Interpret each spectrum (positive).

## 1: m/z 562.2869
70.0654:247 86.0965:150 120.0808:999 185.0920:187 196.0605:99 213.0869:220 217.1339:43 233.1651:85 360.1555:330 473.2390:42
Likely formula C27H39N5O8 ([M+H]+, ion C27H40N5O8+). Likely class: Polypeptides. (p = 0.97). It comes off at 3.0 min.
Fragment ions: 70.0654 C4H8N+; 86.0965 C5H12N+; 120.0808 C8H10N+; 185.0920 C8H13N2O3+; 196.0605 C9H10NO4+; 213.0869 C9H13N2O4+; 217.1339 C13H17N2O+; 233.1651 C14H21N2O+; 360.1555 C18H22N3O5+; 473.2390 C24H33N4O6+ (loss of C3H7NO2)

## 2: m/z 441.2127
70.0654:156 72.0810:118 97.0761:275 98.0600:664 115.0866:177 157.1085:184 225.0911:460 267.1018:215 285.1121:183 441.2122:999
Likely formula C23H28N4O5 ([M+H]+, ion C23H29N4O5+). (p = 0.77). It comes off at 3.1 min.
Fragment ions: 70.0654 C4H8N+; 72.0810 C4H10N+; 97.0761 C5H9N2+; 98.0600 C5H8NO+; 115.0866 C5H11N2O+; 157.1085 C6H13N4O+; 225.0911 C15H13O2+; 267.1018 C17H15O3+ (loss of C6H14N4O2); 285.1121 C17H17O4+ (loss of C6H12N4O); 441.2122 C23H29N4O5+ (precursor)
Chance of each structure for C23H28N4O5 [M+H]+: N=C(N)NCCCCNC(=O)C1c2cc(CCC(=O)O)ccc2OC1c1ccc(O)cc1 (in silico), p=0.13; N=C(N)NCCCCNC(=O)C1C(c2ccc(O)cc2)C(C(=O)O)C1c1ccc(O)cc1 (in silico), p=0.03; none of these, p=0.84

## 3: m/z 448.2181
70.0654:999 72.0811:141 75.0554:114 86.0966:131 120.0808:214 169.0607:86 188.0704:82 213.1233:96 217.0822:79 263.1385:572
Likely formula C21H29N5O6 ([M+H]+, ion C21H30N5O6+). (p = 0.95). It comes off at 2.3 min.
Fragment ions: 70.0654 C4H8N+; 72.0811 C4H10N+; 75.0554 C2H7N2O+; 86.0966 C5H12N+; 120.0808 C8H10N+; 169.0607 C7H9N2O3+; 188.0704 C11H10NO2+; 213.1233 C10H17N2O3+; 217.0822 C8H13N2O5+; 263.1385 C14H19N2O3+ (loss of C7H11N3O3)
Chance of each structure for C21H29N5O6 [M+H]+: CC(NC(=O)C(N)CC(N)=O)C(=O)N1CCCC1C(=O)NC(Cc1ccccc1)C(=O)O (in silico), p=0.13; NCC(=O)NC(CCC(N)=O)C(=O)N1CCCC1C(=O)NC(Cc1ccccc1)C(=O)O, p=0.10; none of these, p=0.77

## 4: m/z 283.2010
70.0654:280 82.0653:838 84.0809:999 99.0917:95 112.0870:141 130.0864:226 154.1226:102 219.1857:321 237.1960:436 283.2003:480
Ion formula C15H27N2O3+; adduct and structure open. Likely class: Carboxylic acids and derivatives. (p = 0.96). It comes off at 3.0 min.
Fragment ions: 70.0654 C4H8N+; 82.0653 C5H8N+; 84.0809 C5H10N+ (loss of C10H17NO3); 99.0917 C5H11N2+ (loss of C10H16O3); 130.0864 C6H12NO2+ (loss of C9H15NO); 154.1226 C9H16NO+ (loss of C6H11NO2); 219.1857 C14H23N2+ (loss of CH2O2 + H2O); 237.1960 C14H25N2O+ (loss of CH2O2); 283.2003 C15H27N2O3+ (precursor)

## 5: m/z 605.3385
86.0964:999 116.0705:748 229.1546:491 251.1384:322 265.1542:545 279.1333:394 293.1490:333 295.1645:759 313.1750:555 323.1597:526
Likely formula C27H48N4O11 ([M+H]+, ion C27H49N4O11+). Likely class: Carboxylic acids and derivatives. (p = 0.91). It comes off at 2.8 min.
Fragment ions: 86.0964 C5H12N+; 116.0705 C5H10NO2+; 229.1546 C11H21N2O3+; 251.1384 C13H19N2O3+; 265.1542 C14H21N2O3+; 279.1333 C14H19N2O4+; 293.1490 C15H21N2O4+; 295.1645 C15H23N2O4+; 313.1750 C15H25N2O5+; 323.1597 C16H23N2O5+

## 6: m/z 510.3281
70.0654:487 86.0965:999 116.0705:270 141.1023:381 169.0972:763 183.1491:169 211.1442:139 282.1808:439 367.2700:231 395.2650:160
Likely formula C25H43N5O6 ([M+H]+, ion C25H44N5O6+). Likely class: Polypeptides. (p = 0.99). It comes off at 3.0 min.
Fragment ions: 70.0654 C4H8N+; 86.0965 C5H12N+; 116.0705 C5H10NO2+; 141.1023 C7H13N2O+; 169.0972 C8H13N2O2+; 183.1491 C10H19N2O+; 211.1442 C11H19N2O2+; 282.1808 C14H24N3O3+; 367.2700 C19H35N4O3+ (loss of C6H9NO3); 395.2650 C20H35N4O4+ (loss of C5H9NO2)
Chance of each structure for C25H43N5O6 [M+H]+: CC(C)CC(N)C(=O)N1CCCC1C(=O)NC(C)C(=O)NC(CC(C)C)C(=O)N1CCCC1C(=O)O, p=0.05; CCC(C)C(NC(=O)C1CCCN1C(=O)C(C)N)C(=O)NC(C(=O)N1CCCC1C(=O)O)C(C)CC (in silico), p=0.05; CCC(C)C(NC(=O)C(CC(C)C)NC(=O)C1CCCN1C(=O)C(C)N)C(=O)N1CCCC1C(=O)O (in silico), p=0.04; none of these, p=0.86

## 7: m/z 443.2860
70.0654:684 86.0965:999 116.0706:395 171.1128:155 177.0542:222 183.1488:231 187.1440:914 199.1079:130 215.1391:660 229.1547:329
Likely formula C21H38N4O6 ([M+H]+, ion C21H39N4O6+). (p = 0.96). It comes off at 2.9 min.
Fragment ions: 70.0654 C4H8N+; 86.0965 C5H12N+; 116.0706 C5H10NO2+; 171.1128 C8H15N2O2+; 177.0542 C10H9O3+; 183.1488 C10H19N2O+; 187.1440 C9H19N2O2+; 199.1079 C9H15N2O3+; 215.1391 C10H19N2O3+; 229.1547 C11H21N2O3+
Chance of each structure for C21H38N4O6 [M+H]+: CCC(C)C(NC(=O)C(N)C(C)O)C(=O)NC(C(=O)N1CCCC1C(=O)O)C(C)CC (in silico), p=0.07; CCC(C)C(NC(=O)C(N)C(C)O)C(=O)NC(CC(C)C)C(=O)N1CCCC1C(=O)O (in silico), p=0.04; none of these, p=0.89

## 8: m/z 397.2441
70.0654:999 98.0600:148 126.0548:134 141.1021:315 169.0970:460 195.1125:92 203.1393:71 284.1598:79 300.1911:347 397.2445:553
Likely formula C19H32N4O5 ([M+H]+, ion C19H33N4O5+). Likely class: Polypeptides. (p = 1.00). It comes off at 2.3 min.
Fragment ions: 70.0654 C4H8N+; 98.0600 C5H8NO+; 126.0548 C6H8NO2+; 141.1021 C7H13N2O+; 169.0970 C8H13N2O2+; 195.1125 C10H15N2O2+; 203.1393 C9H19N2O3+ (loss of C10H14N2O2); 284.1598 C13H22N3O4+ (loss of C6H11NO); 300.1911 C14H26N3O4+ (loss of C5H7NO); 397.2445 C19H33N4O5+ (precursor)
Chance of each structure for C19H32N4O5 [M+H]+: CC(C)CC(NC(=O)C(C)NC(=O)C1CCCN1C(=O)C1CCCN1)C(=O)O (in silico), p=0.06; CCC(C)C(NC(=O)C(C)NC(=O)C1CCCN1C(=O)C1CCCN1)C(=O)O (in silico), p=0.05; none of these, p=0.89

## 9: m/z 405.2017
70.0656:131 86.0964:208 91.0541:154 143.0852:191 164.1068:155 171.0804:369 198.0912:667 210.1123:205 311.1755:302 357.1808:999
Ion formula C21H29N2O6+; adduct and structure open. Likely class: Carboxylic acids and derivatives. (p = 0.94). It comes off at 2.4 min.
Fragment ions: 70.0656 C4H8N+; 86.0964 C5H12N+; 91.0541 C7H7+; 143.0852 C11H11+; 164.1068 C10H14NO+; 171.0804 C12H11O+; 198.0912 C13H12NO+; 210.1123 C11H16NO3+ (loss of C10H13NO3); 311.1755 C19H23N2O2+ (loss of C2H6O4); 357.1808 C20H25N2O4+ (loss of CH4O2)

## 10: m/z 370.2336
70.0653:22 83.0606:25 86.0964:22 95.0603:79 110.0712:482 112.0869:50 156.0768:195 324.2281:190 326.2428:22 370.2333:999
Tentative composition C18H32N3O5+. Likely class: Carboxylic acids and derivatives. (p = 0.84). It comes off at 2.6 min.
Fragment ions: 70.0653 C4H8N+; 83.0606 C4H7N2+; 86.0964 C5H12N+; 95.0603 C5H7N2+; 110.0712 C5H8N3+; 112.0869 C5H10N3+; 156.0768 C6H10N3O2+; 324.2281 C17H30N3O3+ (loss of CH2O2); 326.2428 C17H32N3O3+ (loss of CO2); 370.2333 C18H32N3O5+ (precursor)

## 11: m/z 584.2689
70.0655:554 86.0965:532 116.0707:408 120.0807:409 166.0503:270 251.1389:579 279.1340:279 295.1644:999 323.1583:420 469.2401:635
Likely formula C27H39N5O8 ([M+Na]+, ion C27H39N5NaO8+). Likely class: Polypeptides. This ion alone may not settle the call. (p = 0.91). It comes off at 3.0 min.
Fragment ions: 70.0655 C4H8N+; 86.0965 C5H12N+; 116.0707 C5H10NO2+; 120.0807 C8H10N+; 166.0503 C8H8NO3+; 251.1389 C13H19N2O3+; 279.1340 C14H19N2O4+; 295.1644 C15H23N2O4+; 323.1583 C14H24N2NaO5+

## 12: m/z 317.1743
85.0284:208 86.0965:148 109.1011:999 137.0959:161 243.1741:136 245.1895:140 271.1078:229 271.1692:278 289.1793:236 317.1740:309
Level 4: C19H25O4+. It comes off at 2.6 min.
Fragment ions: 85.0284 C4H5O2+; 109.1011 C8H13+; 137.0959 C9H13O+ (loss of C10H12O3); 243.1741 C17H23O+ (loss of C2H2O3); 245.1895 C17H25O+ (loss of C2O3); 271.1692 C18H23O2+ (loss of CH2O2); 289.1793 C18H25O3+ (loss of CO); 317.1740 C19H25O4+ (precursor)

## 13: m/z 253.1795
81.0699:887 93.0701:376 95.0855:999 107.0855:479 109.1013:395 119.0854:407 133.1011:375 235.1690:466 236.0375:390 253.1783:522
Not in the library, but it fragments like b-Caryophyllene oxide (C=C1CCC2OC2(C)CCC2C1CC2(C)C) offset by +31.9898 = +O2. So [M+H]+ of C15H24O3. The link is tentative. It comes off at 2.6 min.
Fragment ions: 81.0699 C6H9+ (loss of C9H16O3); 93.0701 C7H9+ (loss of C8H16O3); 95.0855 C7H11+ (loss of C8H14O3); 107.0855 C8H11+ (loss of C7H14O3); 109.1013 C8H13+ (loss of C7H12O3); 119.0854 C9H11+ (loss of C6H14O3); 133.1011 C10H13+ (loss of C5H12O3); 235.1690 C15H23O2+ (loss of H2O); 253.1783 C15H25O3+ (precursor)

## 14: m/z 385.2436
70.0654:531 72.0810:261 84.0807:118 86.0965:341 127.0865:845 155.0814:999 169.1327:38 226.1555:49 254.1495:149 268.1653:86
Likely formula C18H32N4O5 ([M+H]+, ion C18H33N4O5+). Likely class: Polypeptides. (p = 0.97). It comes off at 2.5 min.
Fragment ions: 70.0654 C4H8N+; 72.0810 C4H10N+; 84.0807 C5H10N+; 86.0965 C5H12N+; 127.0865 C6H11N2O+; 155.0814 C7H11N2O2+; 226.1555 C11H20N3O2+ (loss of C7H13NO3); 254.1495 C12H20N3O3+ (loss of C6H13NO2); 268.1653 C13H22N3O3+ (loss of C5H11NO2)
Chance of each structure for C18H32N4O5 [M+H]+: CCC(C)C(NC(=O)C1CCCN1C(=O)CN)C(=O)NC(C(=O)O)C(C)C (in silico), p=0.13; CC(C)CC(NC(=O)C1CCCN1C(=O)CN)C(=O)NC(C(=O)O)C(C)C (in silico), p=0.03; none of these, p=0.84

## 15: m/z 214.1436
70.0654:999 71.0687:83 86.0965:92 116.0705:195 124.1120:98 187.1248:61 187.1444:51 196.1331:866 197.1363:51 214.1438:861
Ion formula C11H20NO3+; adduct and structure open. (p = 1.00). It comes off at 2.6 min.
Fragment ions: 70.0654 C4H8N+ (loss of C7H12O3); 86.0965 C5H12N+ (loss of C6H8O3); 116.0705 C5H10NO2+ (loss of C6H10O); 124.1120 C8H14N+ (loss of C3H6O3); 196.1331 C11H18NO2+ (loss of H2O); 214.1438 C11H20NO3+ (precursor)

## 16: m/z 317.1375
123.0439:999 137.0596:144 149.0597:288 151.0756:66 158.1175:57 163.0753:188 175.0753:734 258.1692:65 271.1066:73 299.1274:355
Ion formula C18H21O5+; adduct and structure open. (p = 1.00). It comes off at 2.5 min.
Fragment ions: 123.0439 C7H7O2+ (loss of C11H14O3); 137.0596 C8H9O2+ (loss of C10H12O3); 149.0597 C9H9O2+ (loss of C9H12O3); 151.0756 C9H11O2+ (loss of C9H10O3); 163.0753 C10H11O2+ (loss of C8H10O3); 175.0753 C11H11O2+ (loss of C7H10O3); 299.1274 C18H19O4+ (loss of H2O)

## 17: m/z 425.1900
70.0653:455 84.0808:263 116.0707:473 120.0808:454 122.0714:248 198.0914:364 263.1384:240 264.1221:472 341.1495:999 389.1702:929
Likely formula C20H28N2O8 ([M+H]+, ion C20H29N2O8+). Likely class: Carboxylic acids and derivatives. (p = 0.93). It comes off at 2.4 min.
Fragment ions: 70.0653 C4H8N+; 84.0808 C5H10N+; 116.0707 C5H10NO2+; 120.0808 C8H10N+; 198.0914 C13H12NO+; 263.1384 C14H19N2O3+ (loss of C6H10O5); 264.1221 C14H18NO4+ (loss of C6H11NO4); 341.1495 C19H21N2O4+ (loss of CH8O4); 389.1702 C20H25N2O6+ (loss of 2 H2O)
Chance of each structure for C20H28N2O8 [M+H]+: O=C(CNC(Cc1ccccc1)C(=O)N1CCCC1C(=O)O)C(O)C(O)C(O)CO (in silico), p=0.13; O=C(O)C1CCCN1C(=O)C(Cc1ccccc1)NCC1(O)OC(CO)C(O)C1O (in silico), p=0.04; none of these, p=0.83

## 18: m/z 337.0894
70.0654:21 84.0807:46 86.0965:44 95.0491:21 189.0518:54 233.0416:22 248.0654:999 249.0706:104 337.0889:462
Likely formula C14H18O8 ([M+Na]+, ion C14H18NaO8+). (p = 0.93). It comes off at 2.8 min.
Fragment ions: 189.0518 C9H10NaO3+ (loss of C5H8O5); 248.0654 C11H13NaO5+•; 337.0889 C14H18NaO8+ (precursor)

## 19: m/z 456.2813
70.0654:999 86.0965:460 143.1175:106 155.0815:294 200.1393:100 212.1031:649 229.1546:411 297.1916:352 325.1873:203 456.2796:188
Likely formula C21H37N5O6 ([M+H]+, ion C21H38N5O6+). Likely class: Polypeptides. (p = 0.97). It comes off at 2.9 min.
Fragment ions: 70.0654 C4H8N+; 86.0965 C5H12N+; 143.1175 C7H15N2O+; 155.0815 C7H11N2O2+; 200.1393 C9H18N3O2+; 212.1031 C9H14N3O3+; 229.1546 C11H21N2O3+; 297.1916 C14H25N4O3+ (loss of C7H13NO3); 325.1873 C15H25N4O4+ (loss of C6H13NO2); 456.2796 C21H38N5O6+ (precursor)

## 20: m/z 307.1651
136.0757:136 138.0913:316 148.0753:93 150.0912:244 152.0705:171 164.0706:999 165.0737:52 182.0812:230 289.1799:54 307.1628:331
Ion formula C16H23N2O4+; adduct and structure open. (p = 0.99). It comes off at 3.0 min.
Fragment ions: 136.0757 C8H10NO+ (loss of C8H13NO3); 138.0913 C8H12NO+ (loss of C8H11NO3); 148.0753 C9H10NO+ (loss of C7H13NO3); 150.0912 C9H12NO+ (loss of C7H11NO3); 152.0705 C8H10NO2+ (loss of C8H13NO2); 164.0706 C9H10NO2+ (loss of C7H13NO2); 182.0812 C9H12NO3+ (loss of C7H11NO); 307.1628 C16H23N2O4+ (precursor)

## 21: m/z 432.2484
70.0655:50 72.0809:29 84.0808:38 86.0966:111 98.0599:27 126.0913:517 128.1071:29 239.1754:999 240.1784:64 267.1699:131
Ion formula C23H34N3O5+; adduct and structure open. This ion alone may not settle the call. (p = 0.90). It comes off at 2.9 min.
Fragment ions: 70.0655 C4H8N+; 86.0966 C5H12N+; 126.0913 C7H12NO+; 239.1754 C13H23N2O2+ (loss of C10H11NO3); 267.1699 C14H23N2O3+ (loss of C9H11NO2)

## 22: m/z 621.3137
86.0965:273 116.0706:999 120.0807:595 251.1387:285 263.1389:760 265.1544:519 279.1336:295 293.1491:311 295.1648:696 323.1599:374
Ion formula C30H45N4O10+; adduct and structure open. (p = 0.93). It comes off at 3.0 min.
Fragment ions: 86.0965 C5H12N+; 116.0706 C5H10NO2+; 120.0807 C8H10N+; 251.1387 C13H19N2O3+; 263.1389 C14H19N2O3+; 265.1544 C14H21N2O3+; 279.1336 C14H19N2O4+; 293.1491 C15H21N2O4+; 295.1648 C15H23N2O4+; 323.1599 C16H23N2O5+

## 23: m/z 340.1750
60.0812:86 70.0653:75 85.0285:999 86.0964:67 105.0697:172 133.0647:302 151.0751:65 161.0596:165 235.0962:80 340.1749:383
Ion formula C17H26NO6+; adduct and structure open. Likely class: Fatty Acyls. (p = 1.00). It comes off at 2.6 min.
Fragment ions: 60.0812 C3H10N+; 70.0653 C4H8N+; 85.0285 C4H5O2+; 86.0964 C5H12N+; 105.0697 C8H9+; 133.0647 C9H9O+; 151.0751 C9H11O2+ (loss of C8H15NO4); 161.0596 C10H9O2+ (loss of C7H17NO4); 235.0962 C13H15O4+ (loss of C4H11NO2); 340.1749 C17H26NO6+ (precursor)

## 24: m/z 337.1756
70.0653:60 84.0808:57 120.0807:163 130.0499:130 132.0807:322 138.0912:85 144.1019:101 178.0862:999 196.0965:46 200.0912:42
Likely formula C17H24N2O5 ([M+H]+, ion C17H25N2O5+). Likely class: Carboxylic acids and derivatives. (p = 0.94). It comes off at 2.6 min.
Fragment ions: 70.0653 C4H8N+; 84.0808 C5H10N+; 120.0807 C8H10N+; 130.0499 C5H8NO3+; 132.0807 C9H10N+; 138.0912 C8H12NO+ (loss of C9H13NO4); 144.1019 C7H14NO2+ (loss of C10H11NO3); 178.0862 C10H12NO2+ (loss of C7H13NO3); 196.0965 C10H14NO3+ (loss of C7H11NO2); 200.0912 C9H14NO4+ (loss of C8H11NO)
Chance of each structure for C17H24N2O5 [M+H]+: CC(C)CC(NC(=O)C(Cc1ccccc1)NCC(=O)O)C(=O)O, p=0.49; CC(C)CC(NC(=O)CNC(Cc1ccccc1)C(=O)O)C(=O)O (in silico), p=0.05; none of these, p=0.46

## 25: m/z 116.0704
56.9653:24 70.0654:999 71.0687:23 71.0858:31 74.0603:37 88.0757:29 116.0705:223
Ion formula C5H10NO2+; adduct and structure open. Likely class: Carboxylic acids and derivatives. May be an in-source fragment. (p = 1.00). It comes off at 2.4 min.
Fragment ions: 70.0654 C4H8N+ (loss of CH2O2); 116.0705 C5H10NO2+ (precursor)

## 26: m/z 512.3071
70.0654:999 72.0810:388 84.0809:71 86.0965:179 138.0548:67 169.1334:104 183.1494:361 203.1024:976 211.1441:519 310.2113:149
Likely formula C24H41N5O7 ([M+H]+, ion C24H42N5O7+). Likely class: Polypeptides. (p = 1.00). It comes off at 2.6 min.
Fragment ions: 70.0654 C4H8N+; 72.0810 C4H10N+; 84.0809 C5H10N+; 86.0965 C5H12N+; 138.0548 C7H8NO2+; 169.1334 C9H17N2O+; 183.1494 C10H19N2O+; 203.1024 C8H15N2O4+; 211.1441 C11H19N2O2+; 310.2113 C16H28N3O3+
Chance of each structure for C24H41N5O7 [M+H]+: CC(C)CC(N)C(=O)N1CCCC1C(=O)NC(C(=O)N1CCCC1C(=O)NC(CO)C(=O)O)C(C)C (in silico), p=0.12; none of these, p=0.88

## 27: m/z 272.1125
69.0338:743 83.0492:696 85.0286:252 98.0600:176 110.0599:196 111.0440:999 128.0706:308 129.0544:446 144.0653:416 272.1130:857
Ion formula C12H18NO6+; adduct and structure open. (p = 0.98). It comes off at 2.6 min.
Fragment ions: 69.0338 C4H5O+; 83.0492 C5H7O+ (loss of C7H11NO5); 85.0286 C4H5O2+ (loss of C8H13NO4); 98.0600 C5H8NO+ (loss of C7H10O5); 110.0599 C6H8NO+ (loss of C6H10O5); 111.0440 C6H7O2+ (loss of C6H11NO4); 128.0706 C6H10NO2+ (loss of C6H8O4); 129.0544 C6H9O3+ (loss of C6H9NO3); 144.0653 C6H10NO3+ (loss of C6H8O3); 272.1130 C12H18NO6+ (precursor)

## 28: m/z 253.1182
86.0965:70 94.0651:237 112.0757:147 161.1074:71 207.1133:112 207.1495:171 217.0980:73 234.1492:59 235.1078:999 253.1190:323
Likely formula C12H16N2O4 ([M+H]+, ion C12H17N2O4+). (p = 0.73). It comes off at 2.8 min.
Fragment ions: 86.0965 C5H12N+ (loss of C7H5NO4); 94.0651 C6H8N+ (loss of C6H9NO4); 112.0757 C6H10NO+ (loss of C6H7NO3); 161.1074 C10H13N2+ (loss of C2H4O4); 207.1133 C11H15N2O2+ (loss of CH2O2); 217.0980 C12H13N2O2+ (loss of 2 H2O); 235.1078 C12H15N2O3+ (loss of H2O); 253.1190 C12H17N2O4+ (precursor)
Chance of each structure for C12H16N2O4 [M+H]+: 3-ethyl-2,5-pyrazinedipropanoic acid, CCc1nc(CCC(=O)O)cnc1CCC(=O)O, p=0.44; Cc1nc(CCC(=O)O)c(C)nc1CCC(=O)O, p=0.07; O=C(O)CCCc1cnc(CCCC(=O)O)cn1 (in silico), p=0.04; none of these, p=0.45

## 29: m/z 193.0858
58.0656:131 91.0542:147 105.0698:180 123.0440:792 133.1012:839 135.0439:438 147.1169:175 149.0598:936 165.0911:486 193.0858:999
Ion formula C11H13O3+; adduct and structure open. (p = 1.00). It comes off at 2.8 min.
Fragment ions: 91.0542 C7H7+ (loss of C4H6O3); 105.0698 C8H9+ (loss of C3H4O3); 123.0440 C7H7O2+ (loss of C4H6O); 135.0439 C8H7O2+ (loss of C3H6O); 149.0598 C9H9O2+ (loss of C2H4O); 165.0911 C10H13O2+ (loss of CO); 193.0858 C11H13O3+ (precursor)

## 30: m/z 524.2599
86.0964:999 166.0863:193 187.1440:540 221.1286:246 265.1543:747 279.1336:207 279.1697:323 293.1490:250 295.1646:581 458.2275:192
Ion formula C25H38N3O9+; adduct and structure open. This ion alone may not settle the call. (p = 0.91). It comes off at 2.7 min.
Fragment ions: 86.0964 C5H12N+; 166.0863 C9H12NO2+; 187.1440 C9H19N2O2+; 221.1286 C12H17N2O2+; 265.1543 C14H21N2O3+; 279.1336 C14H19N2O4+; 279.1697 C15H23N2O3+; 293.1490 C15H21N2O4+; 295.1646 C15H23N2O4+; 458.2275 C24H32N3O6+ (loss of CH6O3)

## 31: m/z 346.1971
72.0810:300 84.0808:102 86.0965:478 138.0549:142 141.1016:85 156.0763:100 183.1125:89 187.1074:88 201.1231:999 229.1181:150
Likely formula C15H27N3O6 ([M+H]+, ion C15H28N3O6+). (p = 0.95). It comes off at 2.3 min.
Fragment ions: 72.0810 C4H10N+; 84.0808 C5H10N+; 86.0965 C5H12N+; 138.0549 C7H8NO2+; 141.1016 C7H13N2O+; 156.0763 C6H10N3O2+ (loss of C9H18O4); 183.1125 C9H15N2O2+ (loss of C6H13NO4); 187.1074 C8H15N2O3+ (loss of C7H13NO3); 201.1231 C9H17N2O3+ (loss of C6H11NO3); 229.1181 C10H17N2O4+ (loss of C5H11NO2)
Chance of each structure for C15H27N3O6 [M+H]+: Leu-Asp-Val, CC(C)CC(N)C(=O)NC(CC(=O)O)C(=O)NC(C(=O)O)C(C)C, p=0.14; Asp-Leu-Val, CC(C)CC(NC(=O)C(N)CC(=O)O)C(=O)NC(C(=O)O)C(C)C, p=0.13; Asp-Ile-Val, CCC(C)C(NC(=O)C(N)CC(=O)O)C(=O)NC(C(=O)O)C(C)C, p=0.08; Ile-Asp-Val, CCC(C)C(N)C(=O)NC(CC(=O)O)C(=O)NC(C(=O)O)C(C)C, p=0.05; none of these, p=0.60

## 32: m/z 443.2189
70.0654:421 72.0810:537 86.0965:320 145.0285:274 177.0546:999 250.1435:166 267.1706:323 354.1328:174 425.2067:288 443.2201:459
Ion formula C24H31N2O6+; adduct and structure open. (p = 0.99). It comes off at 2.9 min.
Fragment ions: 70.0654 C4H8N+; 72.0810 C4H10N+; 86.0965 C5H12N+; 145.0285 C9H5O2+; 177.0546 C10H9O3+; 250.1435 C14H20NO3+ (loss of C10H11NO3); 267.1706 C14H23N2O3+ (loss of C10H8O3); 354.1328 C20H20NO5+ (loss of C4H11NO); 425.2067 C24H29N2O5+ (loss of H2O); 443.2201 C24H31N2O6+ (precursor)

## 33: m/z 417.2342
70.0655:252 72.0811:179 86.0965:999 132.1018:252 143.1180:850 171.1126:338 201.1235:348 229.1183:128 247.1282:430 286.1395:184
Likely formula C18H32N4O7 ([M+H]+, ion C18H33N4O7+). Likely class: Polypeptides. (p = 0.97). It comes off at 2.9 min.
Fragment ions: 70.0655 C4H8N+; 72.0811 C4H10N+; 86.0965 C5H12N+; 132.1018 C6H14NO2+; 143.1180 C7H15N2O+; 171.1126 C8H15N2O2+; 201.1235 C9H17N2O3+; 229.1183 C10H17N2O4+ (loss of C8H16N2O3); 247.1282 C10H19N2O5+ (loss of C8H14N2O2); 286.1395 C12H20N3O5+ (loss of C6H13NO2)

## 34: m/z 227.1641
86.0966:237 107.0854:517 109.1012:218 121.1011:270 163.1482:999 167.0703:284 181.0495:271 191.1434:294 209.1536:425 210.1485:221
Precursor ion composition C13H23O3+; no structure assigned. It comes off at 3.1 min.
Fragment ions: 107.0854 C8H11+ (loss of C5H12O3); 109.1012 C8H13+ (loss of C5H10O3); 121.1011 C9H13+ (loss of C4H10O3); 163.1482 C12H19+ (loss of CH2O2 + H2O); 191.1434 C13H19O+ (loss of 2 H2O); 209.1536 C13H21O2+ (loss of H2O)

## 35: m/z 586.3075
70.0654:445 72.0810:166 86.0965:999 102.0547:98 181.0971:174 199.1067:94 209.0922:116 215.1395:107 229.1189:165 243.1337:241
Likely formula C26H43N5O10 ([M+H]+, ion C26H44N5O10+). Likely class: Polypeptides. (p = 0.98). It comes off at 2.8 min.
Fragment ions: 70.0654 C4H8N+; 72.0810 C4H10N+; 86.0965 C5H12N+; 102.0547 C4H8NO2+; 181.0971 C9H13N2O2+; 209.0922 C10H13N2O3+; 215.1395 C10H19N2O3+; 229.1189 C10H17N2O4+; 243.1337 C11H19N2O4+

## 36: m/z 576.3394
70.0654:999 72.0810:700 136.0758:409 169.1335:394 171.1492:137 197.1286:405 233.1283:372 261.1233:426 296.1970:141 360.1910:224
Likely formula C29H45N5O7 ([M+H]+, ion C29H46N5O7+). Likely class: Polypeptides. (p = 0.98). It comes off at 3.0 min.
Fragment ions: 70.0654 C4H8N+; 72.0810 C4H10N+; 136.0758 C8H10NO+; 169.1335 C9H17N2O+; 171.1492 C9H19N2O+; 197.1286 C10H17N2O2+; 233.1283 C13H17N2O2+; 261.1233 C14H17N2O3+; 296.1970 C15H26N3O3+; 360.1910 C19H26N3O4+
Chance of each structure for C29H45N5O7 [M+H]+: CC(C)C(NC(=O)C(NC(=O)C(NC(=O)C1CCCN1C(=O)C(N)Cc1ccc(O)cc1)C(C)C)C(C)C)C(=O)O (in silico), p=0.22; none of these, p=0.78

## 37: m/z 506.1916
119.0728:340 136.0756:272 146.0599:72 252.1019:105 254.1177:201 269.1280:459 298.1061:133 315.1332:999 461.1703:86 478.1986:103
Likely formula C27H27N3O7 ([M+H]+, ion C27H28N3O7+). Likely class: Carboxylic acids and derivatives. (p = 0.98). It comes off at 2.5 min.
Fragment ions: 119.0728 C8H9N+•; 136.0756 C8H10NO+; 146.0599 C9H8NO+; 252.1019 C16H14NO2+; 254.1177 C16H16NO2+; 269.1280 C16H17N2O2+; 315.1332 C17H19N2O4+ (loss of C10H9NO3); 461.1703 C26H25N2O6+ (loss of CH3NO); 478.1986 C26H28N3O6+ (loss of CO)
Chance of each structure for C27H27N3O7 [M+H]+: NC1Cc2ccc(O)c(c2)Oc2ccc(cc2)CC(C(=O)O)NC(=O)C(Cc2ccc(O)cc2)NC1=O (in silico), p=0.14; NC1Cc2ccc(cc2)Oc2cc(ccc2O)CC(C(=O)O)N=C(O)C(Cc2ccc(O)cc2)N=C1O (in silico), p=0.03; none of these, p=0.83

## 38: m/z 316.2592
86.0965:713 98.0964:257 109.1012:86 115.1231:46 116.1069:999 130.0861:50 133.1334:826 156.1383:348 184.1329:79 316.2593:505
Level 4: C16H33N3O3 | [M+H]+. It comes off at 2.3 min.
Fragment ions: 86.0965 C5H12N+; 98.0964 C6H12N+; 109.1012 C8H13+; 115.1231 C6H15N2+; 116.1069 C6H14NO+; 130.0861 C6H12NO2+ (loss of C10H22N2O); 133.1334 C6H17N2O+ (loss of C10H17NO2); 156.1383 C9H18NO+ (loss of C7H16N2O2); 184.1329 C10H18NO2+ (loss of C6H16N2O); 316.2593 C16H34N3O3+ (precursor)

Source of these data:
Organism or sample type: Homo sapiens
Instrument: Q Exactive
Preparation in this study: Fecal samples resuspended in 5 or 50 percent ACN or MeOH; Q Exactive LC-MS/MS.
Run details: material: feces; extract: 5% methanol
Title: Fecal characterization test dataset
Tags: feces
